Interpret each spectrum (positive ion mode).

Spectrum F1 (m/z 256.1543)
mass=96.088 ab=8
mass=99.081 ab=8 label=C6H11O+
mass=105.033 ab=28 label=C7H5O+
mass=112.117 ab=6
mass=117.090 ab=17 label=C6H13O2+
mass=121.100 ab=3
mass=129.092 ab=7 label=C7H13O2+
mass=139.106 ab=8
mass=163.075 ab=100 label=C10H11O2+
mass=163.145 ab=6
mass=164.081 ab=19
mass=182.160 ab=6
mass=185.149 ab=8
mass=212.196 ab=20
mass=215.024 ab=8
mass=219.214 ab=10
mass=238.229 ab=7
mass=239.125 ab=43
mass=239.164 ab=5
mass=240.129 ab=5
mass=241.133 ab=4
mass=253.076 ab=6
Which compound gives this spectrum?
Ion formula C13H22NO4+; adduct and structure open. This ion alone may not settle the call. Estimated probability 0.98. tR 247 s.

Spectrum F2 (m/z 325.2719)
mass=93.071 ab=6 label=C7H9+
mass=99.081 ab=16 label=C6H11O+
mass=107.086 ab=8 label=C8H11+
mass=111.117 ab=8 label=C8H15+
mass=121.100 ab=8 label=C9H13+
mass=123.119 ab=8
mass=137.134 ab=7 label=C10H17+
mass=149.130 ab=7
mass=151.144 ab=7
mass=155.144 ab=8 label=C10H19O+
mass=173.131 ab=6
mass=181.159 ab=7 label=C12H21O+
mass=217.138 ab=8
mass=233.225 ab=29 label=C17H29+
mass=243.209 ab=12 label=C18H27+
mass=261.222 ab=38 label=C18H29O+
mass=262.220 ab=6
mass=279.230 ab=100 label=C18H31O2+
mass=280.233 ab=16
mass=297.244 ab=14 label=C18H33O3+
mass=298.242 ab=10
mass=325.273 ab=62 label=precursor
Which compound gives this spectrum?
C20H37O3+; most likely C20H36O3 as [M+H]+. No structure assigned. Likely class: Fatty Acyls. Estimated probability 0.91. tR 458 s.

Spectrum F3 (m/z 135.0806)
mass=95.050 ab=19 label=C6H7O+
mass=107.050 ab=9
mass=135.079 ab=100 label=precursor
What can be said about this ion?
Ion formula C9H11O+; adduct and structure open. Estimated probability 0.98. tR 418 s.

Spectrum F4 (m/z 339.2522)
mass=99.078 ab=4
mass=107.089 ab=5
mass=109.098 ab=4
mass=137.085 ab=5
mass=163.145 ab=7
mass=169.165 ab=5
mass=189.120 ab=6
mass=193.148 ab=6
mass=195.145 ab=4
mass=201.167 ab=4
mass=217.141 ab=7
mass=221.237 ab=4
mass=237.163 ab=5 label=C18H21+
mass=239.184 ab=5
mass=291.247 ab=5
mass=293.212 ab=100 label=C18H29O3+
mass=294.214 ab=14
mass=295.224 ab=5 label=C18H31O3+
mass=321.240 ab=22 label=C20H33O3+
mass=322.245 ab=5
mass=337.103 ab=13
mass=337.263 ab=9
Identity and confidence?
C20H35O4+; most likely C20H34O4 as [M+H]+. No structure assigned. Estimated probability 0.91. tR 411 s.

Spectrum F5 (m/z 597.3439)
mass=143.102 ab=2
mass=145.053 ab=2
mass=163.064 ab=10
mass=177.164 ab=2
mass=199.172 ab=3
mass=209.158 ab=3
mass=219.209 ab=7 label=C16H27+
mass=237.219 ab=12 label=C16H29O+
mass=243.069 ab=2
mass=255.232 ab=100 label=C16H31O2+
mass=256.235 ab=23
mass=267.156 ab=4
mass=273.243 ab=9 label=C16H33O3+
mass=274.245 ab=5
mass=325.126 ab=5 label=C16H21O7+
mass=363.212 ab=2
mass=541.348 ab=2
mass=595.345 ab=12
What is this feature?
C28H53O13+; most likely C28H52O13 as [M+H]+. No structure assigned. Estimated probability 0.94. tR 266 s.

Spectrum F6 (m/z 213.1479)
mass=83.086 ab=5 label=C6H11+
mass=85.064 ab=6 label=C5H9O+
mass=91.053 ab=13 label=C7H7+
mass=93.071 ab=5
mass=95.087 ab=6 label=C7H11+
mass=99.043 ab=9 label=C5H7O2+
mass=121.102 ab=12 label=C9H13+
mass=131.087 ab=5
mass=133.101 ab=13 label=C10H13+
mass=135.116 ab=7 label=C10H15+
mass=144.002 ab=5
mass=149.133 ab=24 label=C11H17+
mass=153.091 ab=5 label=C9H13O2+
mass=159.116 ab=14 label=C12H15+
mass=160.123 ab=7
mass=177.127 ab=28 label=C12H17O+
mass=178.139 ab=6
mass=187.002 ab=5
mass=195.137 ab=100 label=C12H19O2+
mass=196.142 ab=7
mass=196.162 ab=5
mass=213.148 ab=47 label=precursor
Which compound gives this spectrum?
Ion formula C12H21O3+; adduct and structure open. Estimated probability 1.00. tR 250 s.

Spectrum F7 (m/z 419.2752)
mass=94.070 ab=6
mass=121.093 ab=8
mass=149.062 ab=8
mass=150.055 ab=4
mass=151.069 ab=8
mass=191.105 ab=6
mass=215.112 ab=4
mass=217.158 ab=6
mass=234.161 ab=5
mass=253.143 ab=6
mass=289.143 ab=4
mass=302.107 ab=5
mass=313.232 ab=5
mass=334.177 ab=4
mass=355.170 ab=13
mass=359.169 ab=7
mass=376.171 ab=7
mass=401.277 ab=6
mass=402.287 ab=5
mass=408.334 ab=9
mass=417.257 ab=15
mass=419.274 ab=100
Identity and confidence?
Unassigned. tR 332 s.

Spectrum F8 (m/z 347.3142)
mass=85.099 ab=5
mass=89.059 ab=32
mass=107.068 ab=5
mass=113.134 ab=3 label=C8H17+
mass=127.148 ab=5 label=C9H19+
mass=133.085 ab=31
mass=134.100 ab=2
mass=141.162 ab=5
mass=149.133 ab=2
mass=151.096 ab=100 label=C6H15O4+
mass=152.100 ab=4
mass=161.095 ab=2
mass=197.226 ab=7
mass=285.278 ab=7
mass=327.280 ab=3
mass=347.312 ab=57 label=precursor
Identity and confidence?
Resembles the [M+H]+ spectrum of Triethylene Glycol Monododecyl Ether (CCCCCCCCCCCCOCCOCCOCCO, m/z 319.2843); the precursor differs by +C2H4. That gives C20H42O4 ([M+H]+). Reads as C2H4 more (chain two carbons longer, or two methyls). Treat the relationship as a lead only. tR 446 s.

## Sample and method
Organism or sample type: Homo sapiens
MS platform: maXis
Preparation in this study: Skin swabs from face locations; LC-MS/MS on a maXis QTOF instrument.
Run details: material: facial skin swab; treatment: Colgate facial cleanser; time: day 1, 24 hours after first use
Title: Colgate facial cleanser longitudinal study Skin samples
Keywords: Facial cleanser, skin, temporal
MassIVE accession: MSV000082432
